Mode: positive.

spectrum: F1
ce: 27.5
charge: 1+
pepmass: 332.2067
314.1958; 100 (C16H28NO5+)
86.0970; 37 (C5H12N+)
86.0606; 33 (C4H8NO+)
87.0446; 27 (C4H7O2+)
104.0709; 18 (C4H10NO2+)
81.0705; 18 (C6H9+)
98.0605; 18 (C5H8NO+)
211.1326; 18 (C12H19O3+)
70.0659; 17 (C4H8N+)
173.1283; 17
149.0961; 16 (C10H13O+)
79.0549; 14 (C6H7+)
288.1802; 14 (C14H26NO5+)
169.0858; 13 (C9H13O3+)
ID: Likely formula C16H29NO6 ([M+H]+, ion C16H30NO6+). (p = 0.76).

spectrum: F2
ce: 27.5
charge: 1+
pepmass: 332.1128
223.0751; 100 (C15H11O2+)
269.0806; 37 (C16H13O4+)
195.0804; 18 (C14H11O+)
332.1121; 17 (C17H18NO6+ precursor)
286.1072; 14 (C16H16NO4+)
167.0853; 6 (C13H11+)
194.0724; 5
315.0859; 5 (C17H15O6+)
227.0700; 5 (C14H11O3+)
288.1797; 4
224.0785; 3
251.0700; 3
314.1950; 3
86.0970; 3
ID: Likely formula C17H17NO6 ([M+H]+, ion C17H18NO6+). (p = 0.86).
Chance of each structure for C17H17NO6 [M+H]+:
- NC(Cc1ccc(O)c(-c2cc(CC(=O)O)ccc2O)c1)C(=O)O (in silico): 13%
- other: 87%

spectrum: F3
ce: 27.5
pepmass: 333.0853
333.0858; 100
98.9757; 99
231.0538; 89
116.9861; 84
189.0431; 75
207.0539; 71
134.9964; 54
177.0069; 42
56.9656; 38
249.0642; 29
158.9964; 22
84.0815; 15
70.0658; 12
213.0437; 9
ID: Not annotated.

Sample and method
Source given for the study: Vachellia farnesiana
MS platform: Q Exactive
Project: Reference metabolome of Vachellia farnesiana, several tissues, redundant spectra removed
